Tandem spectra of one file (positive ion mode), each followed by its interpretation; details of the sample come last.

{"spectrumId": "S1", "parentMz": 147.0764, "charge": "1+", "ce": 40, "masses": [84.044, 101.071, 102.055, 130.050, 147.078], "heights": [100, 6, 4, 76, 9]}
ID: The ion is C5H11N2O3+. Possibly formed in the source. RT = 9.9 min.
Assigned peaks: 84.044 C4H6NO+ (loss of CH5NO2); 101.071 C4H9N2O+ (loss of CH2O2); 130.050 C5H8NO3+ (loss of NH3); 147.078 precursor

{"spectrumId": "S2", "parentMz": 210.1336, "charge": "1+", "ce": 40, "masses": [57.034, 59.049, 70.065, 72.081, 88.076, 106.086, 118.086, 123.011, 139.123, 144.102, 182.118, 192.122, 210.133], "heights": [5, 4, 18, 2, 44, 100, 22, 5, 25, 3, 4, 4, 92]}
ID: The ion is C8H20NO5+. RT = 9.9 min.
Assigned peaks: 57.034 C3H5O+; 70.065 C4H8N+; 88.076 C4H10NO+; 106.086 C4H12NO2+; 118.086 C5H12NO2+ (loss of C3H8O3); 192.122 C8H18NO4+ (loss of H2O); 210.133 precursor

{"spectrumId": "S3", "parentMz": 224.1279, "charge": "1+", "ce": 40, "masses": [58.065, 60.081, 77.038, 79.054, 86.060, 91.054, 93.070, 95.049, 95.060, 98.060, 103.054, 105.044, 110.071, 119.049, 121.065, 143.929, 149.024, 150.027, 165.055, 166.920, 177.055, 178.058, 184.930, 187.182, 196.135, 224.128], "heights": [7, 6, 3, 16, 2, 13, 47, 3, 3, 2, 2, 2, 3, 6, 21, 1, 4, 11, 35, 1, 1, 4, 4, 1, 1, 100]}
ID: The ion is C12H18NO3+. RT = 9.9 min.
Assigned peaks: 58.065 C3H8N+; 60.081 C3H10N+; 77.038 C6H5+; 79.054 C6H7+; 86.060 C4H8NO+; 91.054 C7H7+; 93.070 C7H9+; 95.049 C6H7O+; 103.054 C8H7+; 119.049 C8H7O+; 121.065 C8H9O+; 165.055 C9H9O3+ (loss of C3H9N); 224.128 precursor
Chance of each structure for C12H18NO3 [M]+: tyrosine betaine, C[N+](C)(C)C(Cc1ccc(O)cc1)C(=O)O: 0.10; C[N+](C)(C)CC(OC(=O)O)c1ccccc1 (in silico): 0.05; something else: 0.85

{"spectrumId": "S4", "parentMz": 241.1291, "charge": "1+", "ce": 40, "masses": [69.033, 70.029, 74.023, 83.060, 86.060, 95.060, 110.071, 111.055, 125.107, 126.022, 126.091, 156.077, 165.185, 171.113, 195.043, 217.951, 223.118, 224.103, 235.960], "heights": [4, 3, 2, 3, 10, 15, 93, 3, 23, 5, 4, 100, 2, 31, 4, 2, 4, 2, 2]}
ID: C10H16N4O3, seen as [M+H]+; assigned to Homocarnosine, NCCCC(=O)NC(Cc1cnc[nH]1)C(=O)O. RT = 9.9 min.
Assigned peaks: 86.060 C4H8NO+; 95.060 C5H7N2+; 110.071 C5H8N3+ histidine immonium; 125.107 C7H13N2+; 156.077 C6H10N3O2+ (loss of C4H7NO); 171.113 C8H15N2O2+ (loss of C2H2N2O); 223.118 C10H15N4O2+ (loss of H2O)
Chance of each structure for C10H16N4O3 [M+H]+: Homocarnosine, NCCCC(=O)NC(Cc1cnc[nH]1)C(=O)O: 0.94; something else: 0.06

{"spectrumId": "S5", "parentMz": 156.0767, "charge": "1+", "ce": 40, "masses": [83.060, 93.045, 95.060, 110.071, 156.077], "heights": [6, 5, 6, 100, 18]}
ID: histidine, C6H9N3O2, [M+H]+, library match (level 2). SMILES c1ncc(CC(N)C(=O)O)[nH]1. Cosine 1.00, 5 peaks. Co-elutes with S4, which gives this ion as a fragment: possibly formed in the source. RT = 9.9 min.
Assigned peaks: 83.060 C4H7N2+ (loss of C2H3NO2); 93.045 C5H5N2+ (loss of CH5NO2); 95.060 C5H7N2+ (loss of CH3NO2); 110.071 C5H8N3+ histidine immonium; 156.077 precursor

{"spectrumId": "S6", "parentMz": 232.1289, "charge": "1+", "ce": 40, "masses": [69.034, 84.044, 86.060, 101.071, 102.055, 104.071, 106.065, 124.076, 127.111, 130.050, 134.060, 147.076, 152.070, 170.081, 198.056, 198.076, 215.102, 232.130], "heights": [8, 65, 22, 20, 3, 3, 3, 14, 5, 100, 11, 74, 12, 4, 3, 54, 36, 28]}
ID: C9H18N3O4+; most likely C9H17N3O4 as [M+H]+. No structure assigned. RT = 9.9 min.
Assigned peaks: 69.034 C4H5O+; 84.044 C4H6NO+; 86.060 C4H8NO+; 101.071 C4H9N2O+; 124.076 C7H10NO+; 127.111 C8H15O+; 130.050 C5H8NO3+; 134.060 C8H8NO+ (loss of CH10N2O3); 147.076 C5H11N2O3+ (loss of C4H7NO); 152.070 C8H10NO2+ (loss of CH8N2O2); 170.081 C8H12NO3+ (loss of CH6N2O); 215.102 C9H15N2O4+ (loss of NH3); 232.130 precursor
Chance of each structure for C9H17N3O4 [M+H]+: 5-amino-2-(4-aminobutanoylamino)-5-oxopentanoic acid, NCCCC(=O)NC(CCC(N)=O)C(=O)O (in silico): 0.22; something else: 0.78

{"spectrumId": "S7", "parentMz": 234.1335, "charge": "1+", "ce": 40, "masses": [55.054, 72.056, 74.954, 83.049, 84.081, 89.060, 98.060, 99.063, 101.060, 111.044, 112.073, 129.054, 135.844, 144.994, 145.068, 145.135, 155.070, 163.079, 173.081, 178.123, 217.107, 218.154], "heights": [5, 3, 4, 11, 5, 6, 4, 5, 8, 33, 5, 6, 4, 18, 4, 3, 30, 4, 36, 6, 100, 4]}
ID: The ion is C10H20NO5+. RT = 9.9 min.
Assigned peaks: 55.054 C4H7+; 83.049 C5H7O+; 89.060 C4H9O2+; 101.060 C5H9O2+; 111.044 C6H7O2+; 129.054 C6H9O3+; 155.070 C8H11O3+ (loss of C2H9NO2); 173.081 C8H13O4+ (loss of C2H7NO); 217.107 C10H17O5+ (loss of NH3)

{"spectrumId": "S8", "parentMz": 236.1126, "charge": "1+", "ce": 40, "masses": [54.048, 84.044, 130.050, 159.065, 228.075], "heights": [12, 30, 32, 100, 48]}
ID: The ion is C9H18NO6+. RT = 9.9 min.
Assigned peaks: 159.065 C7H11O4+ (loss of C2H7NO2)

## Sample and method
MS platform: Thermo Q Exactive HF-X Orbitrap
Method: data-dependent MS/MS, positive mode
Run type: pooled QC
Sample: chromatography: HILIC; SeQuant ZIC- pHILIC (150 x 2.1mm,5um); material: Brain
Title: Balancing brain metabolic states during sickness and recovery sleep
